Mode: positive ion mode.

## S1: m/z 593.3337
"593.3340","12" [precursor]
"306.1904","2"
"305.1852","13" [C17H25N2O3+]
"303.1645","4" [C12H23N4O5+]
"302.1571","20"
"301.1539","100" [C17H21N2O3+]
"273.1595","6" [C16H21N2O2+]
"242.1401","2"
"181.1044","3"
"180.1011","29" [C10H14NO2+]
ID: Composition C33H45N4O6+; not identified further. Confidence 1.00. Observed at 365 s.

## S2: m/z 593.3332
"593.3321","10" [precursor]
"591.3198","3"
"306.1864","2"
"305.1849","11" [C17H25N2O3+]
"303.1658","6" [C12H23N4O5+]
"302.1572","19"
"301.1537","100" [C17H21N2O3+]
"273.1596","6" [C16H21N2O2+]
"181.1049","3"
"180.1015","27" [C10H14NO2+]
ID: Composition C33H45N4O6+; not identified further. Confidence 1.00. Observed at 366 s.

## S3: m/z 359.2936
"359.2947","100" [precursor]
"323.2720","12" [C24H35+ loss of 2 H2O]
"249.1839","17" [C16H25O2+ loss of C8H14]
"209.1533","15" [C13H21O2+ loss of C11H18]
"195.1370","27" [C12H19O2+ loss of C12H20]
"177.1640","13" [C13H21+ loss of C11H18O2]
"149.1317","35" [C11H17+]
"135.1159","30" [C10H15+]
"121.1015","15" [C9H13+]
"95.0855","19" [C7H11+]
ID: Composition C24H39O2+; not identified further. Possibly formed in the source. Confidence 1.00. Observed at 376 s.

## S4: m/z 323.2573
"323.2587","61" [precursor]
"305.2468","95" [C20H33O2+ loss of H2O]
"195.1369","59" [C12H19O2+ loss of C8H16O]
"193.1941","94" [C14H25+ loss of C6H10O3]
"191.1760","58"
"137.1299","55"
"135.1173","58" [C10H15+ loss of C10H20O3]
"123.1165","72" [C9H15+]
"109.1012","100" [C8H13+]
"95.0859","73" [C7H11+]
ID: Composition C20H35O3+; not identified further. Confidence 0.99. Observed at 382 s.

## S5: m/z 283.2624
"265.2516","100" [C18H33O+ loss of H2O]
"247.2409","82" [C18H31+ loss of 2 H2O]
"153.1273","33" [C10H17O+ loss of C8H18O]
"149.1323","36" [C11H17+ loss of C7H18O2]
"139.1107","40" [C9H15O+ loss of C9H20O]
"135.1159","44" [C10H15+ loss of C8H20O2]
"121.1004","30" [C9H13+ loss of C9H22O2]
"97.1008","41" [C7H13+ loss of C11H22O2]
"85.1009","35" [C6H13+ loss of C12H22O2]
"83.0851","36" [C6H11+]
ID: Composition C18H35O2+; not identified further. Confidence 1.00. Observed at 387 s.

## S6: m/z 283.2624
"265.2525","100" [C18H33O+ loss of H2O]
"247.2412","96" [C18H31+ loss of 2 H2O]
"167.1420","26" [C11H19O+ loss of C7H16O]
"153.1275","33" [C10H17O+ loss of C8H18O]
"149.1305","30"
"135.1174","39" [C10H15+ loss of C8H20O2]
"121.0997","26" [C9H13+ loss of C9H22O2]
"97.1012","43" [C7H13+ loss of C11H22O2]
"85.1008","39" [C6H13+ loss of C12H22O2]
"83.0856","33" [C6H11+]
ID: Composition C18H35O2+; not identified further. Confidence 1.00. Observed at 388 s.

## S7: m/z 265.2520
"265.2532","100" [precursor]
"247.2427","36" [C18H31+ loss of H2O]
"149.1302","11"
"135.1159","13" [C10H15+ loss of C8H18O]
"123.1148","10"
"111.1148","12"
"109.1003","11" [C8H13+ loss of C10H20O]
"95.0854","13" [C7H11+ loss of C11H22O]
"83.0863","16" [C6H11+ loss of C12H22O]
"81.0697","12" [C6H9+ loss of C12H24O]
ID: Composition C18H33O+; not identified further. Class: Fatty Acyls. Confidence 1.00. Observed at 388 s.

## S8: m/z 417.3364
"417.3329","100" [precursor]
"415.3171","18"
"399.3145","8"
"271.1992","9"
"241.1768","9"
"227.2036","13"
"207.0995","10" [C12H15O3+]
"189.0926","7"
"163.0750","13" [C10H11O2+]
"137.0596","94" [C8H9O2+]
ID: Composition C27H45O3+; not identified further. Confidence 0.92. Observed at 391 s.

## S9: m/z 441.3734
"441.3720","100" [precursor]
"439.2680","40"
"424.3598","28"
"423.3609","66" [C30H47O+ loss of H2O]
"247.2064","30" [C17H27O+ loss of C13H22O]
"221.1889","53" [C15H25O+]
"195.1752","26"
"189.1647","30"
"187.1480","31" [C14H19+]
"121.1024","42"
ID: Composition C30H49O2+; not identified further. Confidence 1.00. Observed at 395 s.

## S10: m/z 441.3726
"441.3720","100" [precursor]
"423.3600","68" [C30H47O+ loss of H2O]
"247.2039","26" [C17H27O+ loss of C13H22O]
"221.1887","31" [C15H25O+]
"207.1735","20" [C14H23O+]
"203.1776","25" [C15H23+]
"177.1643","21" [C13H21+]
"175.1463","23" [C13H19+]
"163.1491","23"
"95.0852","22" [C7H11+]
ID: Composition C30H49O2+; not identified further. Confidence 1.00. Observed at 396 s.

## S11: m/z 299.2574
"299.2566","100" [precursor]
"282.3162","11"
"281.2473","23" [C18H33O2+ loss of H2O]
"263.2365","20" [C18H31O+ loss of 2 H2O]
"253.2512","16" [C17H33O+ loss of CH2O2]
"245.2267","19" [C18H29+ loss of 3 H2O]
"141.1280","32" [C9H17O+ loss of C9H18O2]
"123.1157","13" [C9H15+ loss of C9H20O3]
"97.1007","23" [C7H13+]
"83.0855","9" [C6H11+]
ID: Composition C18H35O3+; not identified further. Confidence 1.00. Observed at 397 s.

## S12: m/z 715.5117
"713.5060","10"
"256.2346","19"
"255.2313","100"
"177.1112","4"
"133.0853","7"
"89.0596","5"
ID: Unassigned. Observed at 411 s.

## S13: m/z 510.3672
"370.3528","12"
"369.3505","56" [C27H45+ loss of C2H8NO4P]
"243.2083","4" [C18H27+]
"175.1482","5" [C13H19+]
"161.1328","12" [C12H17+]
"149.1324","4" [C11H17+]
"147.1156","9" [C11H15+]
"142.0257","100" [C2H9NO4P+]
"135.1167","6" [C10H15+]
"109.1021","4"
ID: Level 3: C29H52NO4P | [M+H]+ | CC(C)CCCC(C)C1CCC2C3CC=C4CC(OP(=O)(O)OCCN)CCC4(C)C3CCC12C or isomer. Observed at 421 s.

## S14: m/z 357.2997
"357.2975","14" [precursor]
"340.2939","19"
"339.2874","46" [C21H39O3+ loss of H2O]
"266.2523","19"
"265.2504","100" [C18H33O+ loss of C3H8O3]
"247.2436","31"
"135.1118","12"
"109.1004","14" [C8H13+]
"95.0857","18" [C7H11+]
"81.0711","18"
ID: C21H41O4+; most likely C21H40O4 as [M+H]+. No structure assigned. Confidence 0.95. Observed at 433 s.

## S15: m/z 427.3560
"427.3552","100" [precursor]
"371.2917","15" [C25H39O2+ loss of C4H8]
"231.1440","17"
"206.1244","12"
"205.1261","18"
"203.1442","10"
"191.1011","10"
"165.0906","71" [C10H13O2+]
"123.1177","12"
"97.1003","12" [C7H13+]
ID: Composition C29H47O2+; not identified further. Confidence 0.91. Observed at 447 s.
Chance of each structure for C29H46O2 [M+H]+: CC(C)=CCCC(C)=CCCC(C)CCCC1(C)CCc2c(C)c(O)c(C)c(C)c2O1, p=16%; Cc1c(C)c2c(c(C)c1O)CCC(C)(CCCC(C)CC=CC(C)C=CCC(C)C)O2, p=8%; CC(C)=CCCC(C)CCCC(C)=CCCC1(C)CCc2c(C)c(O)c(C)c(C)c2O1 (in silico), p=3%; something else, p=73%

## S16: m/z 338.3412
"338.3409","100" [precursor]
"322.3146","4"
"321.3145","18" [C22H41O+ loss of NH3]
"303.3043","6" [C22H39+ loss of H2O + NH3]
"135.1168","4" [C10H15+]
"128.1063","4" [C7H14NO+]
"111.1154","4" [C8H15+]
"109.1006","4" [C8H13+]
"97.1009","7" [C7H13+]
"83.0858","7" [C6H11+]
ID: C22H43NO, seen as [M+H]+: FA 22:1 amide. Observed at 502 s.

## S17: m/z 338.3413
"338.3413","100" [precursor]
"322.3156","4"
"321.3145","19" [C22H41O+ loss of NH3]
"303.3058","7" [C22H39+ loss of H2O + NH3]
"135.1170","4" [C10H15+]
"128.1067","4" [C7H14NO+]
"111.1159","4" [C8H15+]
"97.1004","6" [C7H13+]
"83.0859","6" [C6H11+]
"81.0701","3" [C6H9+]
ID: Lipid FA 22:1 amide (C22H43NO, [M+H]+), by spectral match. Observed at 503 s.

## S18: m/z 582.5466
"566.5496","7"
"565.5406","29"
"564.5369","64" [C36H70NO3+ loss of H2O]
"547.5191","9"
"546.5292","10"
"283.2819","9"
"282.2784","28" [C18H36NO+]
"265.2687","29"
"264.2680","100" [C18H34N+]
"252.2696","20"
ID: C36H72NO4+; most likely C36H71NO4 as [M+H]+. No structure assigned. Confidence 0.97. Observed at 528 s.

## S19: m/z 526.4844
"510.4843","14"
"509.4795","45"
"508.4738","100" [C32H62NO3+ loss of H2O]
"490.4676","29"
"458.3785","14"
"264.2795","14"
"237.2423","19"
"236.2371","100" [C16H30N+]
"224.2403","19"
"111.1172","12" [C8H15+]
ID: Composition C32H64NO4+; not identified further. Confidence 1.00. Observed at 539 s.

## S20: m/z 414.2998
"414.3006","100" [precursor]
"339.2696","28" [C24H35O+ loss of C2H5NO2]
"215.1782","17" [C16H23+ loss of C10H17NO3]
"201.1642","14" [C15H21+]
"189.1620","9" [C14H21+]
"161.1308","10" [C12H17+]
"151.0751","10" [C9H11O2+]
"135.1128","10"
"119.0829","9"
"76.0412","10"
ID: Composition C26H40NO3+; not identified further. Confidence 0.98. Observed at 544 s.

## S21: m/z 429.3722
"429.3711","82" [precursor]
"427.3029","28"
"303.2167","7"
"191.1087","9"
"175.1111","9" [C12H15O+]
"167.0677","10"
"166.1015","7"
"165.0906","100" [C10H13O2+]
"165.0506","7"
"135.0779","10"
ID: Composition C29H49O2+; not identified further. Confidence 0.97. Observed at 546 s.

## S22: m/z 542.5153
"542.5140","100" [precursor]
"540.5279","4"
"526.5093","5"
"525.5087","13"
"524.5005","42" [C33H66NO3+ loss of H2O]
"522.4893","4"
"506.4935","8" [C33H64NO2+ loss of 2 H2O]
"270.2792","18" [C17H36NO+]
"252.2684","11" [C17H34N+]
"109.1017","5" [C8H13+]
ID: C33H68NO4+; most likely C33H67NO4 as [M+H]+. No structure assigned. Confidence 0.93. Observed at 549 s.

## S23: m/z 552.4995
"550.6127","15"
"536.5056","21"
"535.4927","30"
"534.4987","65"
"516.4749","21" [C34H62NO2+ loss of 2 H2O]
"280.2625","15" [C18H34NO+]
"263.2552","17"
"262.2512","100" [C18H32N+]
"250.2566","13"
"227.2008","20" [C14H27O2+]
ID: Composition C34H66NO4+; not identified further. Confidence 0.95. Observed at 551 s.

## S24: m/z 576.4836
"576.4789","5" [precursor]
"573.3655","2"
"273.2151","2"
"255.2299","9" [C16H31O2+]
"228.2018","16"
"227.1991","100" [C14H27O2+]
"227.1593","2"
"199.1680","2"
"117.0912","2"
ID: Composition C32H66NO7+; not identified further. Another ion of the same compound would help confirm this. Confidence 0.92. Observed at 552 s.

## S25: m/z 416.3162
"416.3172","100" [precursor]
"414.3008","31"
"341.2844","40" [C24H37O+ loss of C2H5NO2]
"323.2770","28"
"199.1519","25"
"189.1617","22" [C14H21+]
"159.1150","21"
"151.0756","20" [C9H11O2+]
"85.0649","33" [C5H9O+]
"76.0388","60" [C2H6NO2+]
ID: Glycolithocholic acid, CC(CCC(=O)NCC(=O)O)C1CCC2C3CCC4CC(O)CCC4(C)C3CCC12C or a close isomer (C26H43NO4, [M+H-H2O]+). Confidence 0.93. Observed at 552 s.
Chance of each structure: Glycolithocholic acid, CC(CCC(=O)NCC(=O)O)C1CCC2C3CCC4CC(O)CCC4(C)C3CCC12C as [M+H-H2O]+, p=46%; CC(CCC(=O)NCC(=O)O)C1CCC2C3C(O)CC4CCCCC4(C)C3CCC12C as [M+H-H2O]+ (in silico), p=3%; CC(CCC(=O)NCC(=O)O)C1CCC2C3CCC4CC=CCC4(C)C3CCC12C as [M+H]+ (in silico), p=3%; something else, p=48%

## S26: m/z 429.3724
"429.3747","83" [precursor]
"427.3527","13"
"427.3023","33"
"205.1231","11" [C13H17O2+]
"203.1082","13"
"167.0714","31"
"165.0908","100" [C10H13O2+]
"151.0741","13" [C9H11O2+]
"149.0915","13"
"97.1000","13" [C7H13+]
ID: Composition C29H49O2+; not identified further. Confidence 0.97. Observed at 557 s.

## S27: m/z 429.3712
"429.3677","58" [precursor]
"427.3127","15"
"219.1333","14"
"205.1201","17" [C13H17O2+]
"203.1056","24" [C13H15O2+]
"167.0709","14"
"166.0899","16"
"165.0898","100" [C10H13O2+]
"163.1128","26"
"81.0703","13" [C6H9+]
ID: Composition C29H49O2+; not identified further. Confidence 0.98. Observed at 558 s.

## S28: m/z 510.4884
"508.5849","9"
"493.4846","37"
"492.4752","84" [C32H62NO2+ loss of H2O]
"474.4603","16"
"282.2802","13" [C18H36NO+]
"265.2721","32"
"264.2674","100" [C18H34N+]
"254.2449","9"
"252.2651","14"
"236.2360","60" [C16H30N+]
ID: [M+H]+ of Cer 32:1;O2, C32H63NO3 (rule-based lipid annotation). Observed at 560 s.

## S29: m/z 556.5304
"556.5316","100" [precursor]
"554.5137","38"
"539.5237","22"
"538.5198","63" [C34H68NO3+ loss of H2O]
"537.5043","13"
"536.5051","31"
"520.5098","10" [C34H66NO2+ loss of 2 H2O]
"284.2939","23" [C18H38NO+]
"270.2787","8" [C17H36NO+]
"266.2837","13" [C18H36N+]
ID: C34H70NO4+; most likely C34H69NO4 as [M+H]+. No structure assigned. Class: Sphingolipids. Confidence 0.98. Observed at 561 s.

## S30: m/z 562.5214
"560.3833","16"
"559.3811","28"
"545.5222","20"
"544.5103","43" [C36H66NO2+ loss of H2O]
"310.3056","24"
"309.3223","7"
"282.2788","38" [C18H36NO+]
"265.2717","9"
"264.2678","100" [C18H34N+]
"252.2659","8" [C17H34N+]
ID: [M+H]+ of Cer 18:1;O2/18:2, C36H67NO3 (rule-based lipid annotation). Double-bond positions are not determined. Observed at 568 s.

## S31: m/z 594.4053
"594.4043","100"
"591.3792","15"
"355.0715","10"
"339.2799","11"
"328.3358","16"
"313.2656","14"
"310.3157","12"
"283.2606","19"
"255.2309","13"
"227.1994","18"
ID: Not annotated. Observed at 570 s.

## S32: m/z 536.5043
"536.4995","34" [precursor]
"519.4938","9"
"518.4952","31"
"299.3083","11"
"283.2847","21"
"282.2772","42" [C18H36NO+]
"265.2724","21"
"264.2687","100" [C18H34N+]
"262.2482","12"
"252.2672","27" [C17H34N+]
ID: [M+H]+ of Cer 18:1;O2/16:1, C34H65NO3 (rule-based lipid annotation). Observed at 571 s.

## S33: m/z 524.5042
"524.5083","5"
"522.5882","8"
"507.4969","22"
"506.4956","47"
"489.4730","5"
"282.2799","13" [C18H36NO+]
"267.2104","4"
"265.2707","16"
"264.2677","100" [C18H34N+]
"252.2703","5"
ID: Lipid: Cer 18:1;O2/15:0 (C33H65NO3, [M+H]+). Observed at 571 s.

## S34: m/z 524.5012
"522.5917","31"
"522.5486","10"
"510.1506","9"
"507.4906","15"
"506.4947","62" [C33H64NO2+ loss of H2O]
"488.4944","10"
"457.8274","9"
"282.2777","18" [C18H36NO+]
"264.2700","100"
"252.2648","23"
ID: [M+H]+ of Cer 18:1;O2/15:0, C33H65NO3 (rule-based lipid annotation). Observed at 572 s.

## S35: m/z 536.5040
"536.4976","57" [precursor]
"519.5057","16"
"518.4979","27"
"284.2960","27"
"283.2825","19"
"282.2790","98" [C18H36NO+]
"265.2694","21"
"264.2690","100" [C18H34N+]
"262.2554","37"
"252.2643","24"
ID: Head-group and chain ions give ceramide: Cer 18:1;O2/16:1, C34H65NO3, [M+H]+. Observed at 573 s.

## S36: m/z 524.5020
"522.6011","20"
"507.5009","23"
"506.4934","89" [C33H64NO2+ loss of H2O]
"488.4938","11"
"282.2760","16" [C18H36NO+]
"265.2739","16"
"264.2661","100" [C18H34N+]
"250.2533","83" [C17H32N+]
"242.2468","9" [C15H32NO+]
"238.2513","19" [C16H32N+]
ID: Cer 33:1;O2, C33H65NO3, [M+H]+; ceramide by its class-specific fragments. Only the total of carbons and double bonds is known. Observed at 576 s.

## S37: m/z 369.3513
"369.3514","100" [precursor]
"243.2113","9" [C18H27+ loss of C9H18]
"175.1470","9" [C13H19+ loss of C14H26]
"161.1312","19" [C12H17+]
"149.1301","12"
"147.1159","24" [C11H15+]
"135.1151","11"
"121.1013","6" [C9H13+]
"109.1019","10" [C8H13+]
"95.0858","8" [C7H11+]
ID: Composition C27H45+; not identified further. Possibly formed in the source. Confidence 1.00. Observed at 578 s.

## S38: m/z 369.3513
"369.3507","100" [precursor]
"175.1481","10" [C13H19+ loss of C14H26]
"161.1318","22" [C12H17+]
"147.1164","30" [C11H15+]
"135.1165","15" [C10H15+]
"133.1020","7"
"123.1157","7" [C9H15+]
"109.0995","9"
"95.0856","9" [C7H11+]
"81.0698","8" [C6H9+]
ID: Composition C27H45+; not identified further. Class: Steroids and steroid derivatives. Confidence 1.00. Observed at 578 s.

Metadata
Sample origin: Homo sapiens
Acquired on: maXis
Study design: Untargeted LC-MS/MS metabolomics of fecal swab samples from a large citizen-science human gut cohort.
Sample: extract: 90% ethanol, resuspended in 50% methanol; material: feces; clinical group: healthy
Title: AmericanGut3K dataset
Keywords: Fecal
Accession: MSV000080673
